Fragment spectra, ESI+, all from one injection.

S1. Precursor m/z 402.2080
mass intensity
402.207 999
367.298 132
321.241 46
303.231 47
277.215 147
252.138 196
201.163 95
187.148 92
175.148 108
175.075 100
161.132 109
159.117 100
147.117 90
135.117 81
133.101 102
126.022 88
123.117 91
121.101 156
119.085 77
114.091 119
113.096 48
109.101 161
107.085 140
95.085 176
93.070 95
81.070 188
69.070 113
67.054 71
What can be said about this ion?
Ion C21H33NNaO3S+, likely [M+Na]+ of C21H33NO3S; structure open. Likely class: Benzopyrans. This ion alone may not settle the call. tR 4.7 min.
Assigned peaks: 402.207 = C21H33NNaO3S+ precursor; 321.241 = C20H33O3+ (loss of CNNaS); 252.138 = C12H23NNaOS+; 201.163 = C15H21+; 187.148 = C14H19+; 175.148 = C13H19+; 175.075 = C11H11O2+; 161.132 = C12H17+; 159.117 = C12H15+; 147.117 = C11H15+; 135.117 = C10H15+; 133.101 = C10H13+; 126.022 = C2H8NO3S+; 123.117 = C9H15+; 121.101 = C9H13+; 119.085 = C9H11+; 114.091 = C6H12NO+; 113.096 = C7H13O+; 109.101 = C8H13+; 107.085 = C8H11+; 95.085 = C7H11+; 93.070 = C7H9+; 81.070 = C6H9+; 69.070 = C5H9+; 67.054 = C5H7+

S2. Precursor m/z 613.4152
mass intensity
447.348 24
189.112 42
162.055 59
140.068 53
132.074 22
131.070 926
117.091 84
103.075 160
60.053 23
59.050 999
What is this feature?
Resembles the [M+H]+ spectrum of PPG (10) (CC(O)COC(C)COC(C)COC(C)COC(C)COC(C)COC(C)COC(C)COC(C)COC(C)CO, m/z 599.4365); the precursor differs by +O -H2. Ion C30H61O12+, neutral C30H60O12. Most simply CH2 oxidized to a carbonyl, position undetermined. The formula is firmer than the structure. tR 4.6 min.
Assigned peaks: 447.348 = C28H47O4+; 189.112 = C9H17O4+; 131.070 = C6H11O3+; 117.091 = C6H13O2+; 59.050 = C3H7O+

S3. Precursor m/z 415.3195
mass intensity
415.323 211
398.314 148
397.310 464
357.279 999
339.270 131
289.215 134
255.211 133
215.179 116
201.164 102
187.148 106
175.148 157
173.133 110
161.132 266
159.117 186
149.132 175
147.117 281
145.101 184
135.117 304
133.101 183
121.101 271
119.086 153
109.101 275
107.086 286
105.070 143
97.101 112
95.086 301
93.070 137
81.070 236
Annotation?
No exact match. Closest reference: Methyl Deoxycholate, COC(=O)CCC(C)C1CCC2C3CCC4CC(O)CCC4(C)C3CC(O)C12C ([M+H-H2O]+ 389.3050), shifted by +26.0157 (+C2H2). That gives C27H43O3+. Suggests C2H2 more (two carbons and a double bond). The formula is firmer than the structure. tR 4.6 min.
Assigned peaks: 415.323 = C27H43O3+ precursor; 397.310 = C27H41O2+ (loss of H2O); 357.279 = C24H37O2+ (loss of C3H6O); 339.270 = C24H35O+ (loss of C3H8O2); 289.215 = C19H29O2+; 255.211 = C19H27+; 215.179 = C16H23+; 201.164 = C15H21+; 187.148 = C14H19+; 175.148 = C13H19+; 173.133 = C13H17+; 161.132 = C12H17+; 159.117 = C12H15+; 149.132 = C11H17+; 147.117 = C11H15+; 145.101 = C11H13+; 135.117 = C10H15+; 133.101 = C10H13+; 121.101 = C9H13+; 119.086 = C9H11+; 109.101 = C8H13+; 107.086 = C8H11+; 105.070 = C8H9+; 95.086 = C7H11+; 93.070 = C7H9+; 81.070 = C6H9+

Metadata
Source: Mus musculus
Mass spectrometer: Q Exactive
Strain: C57BL/6N
Material: feces
Method: C18 UHPLC, Q Exactive, positive mode
Data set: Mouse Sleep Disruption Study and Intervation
Tags: Sleep Disruption
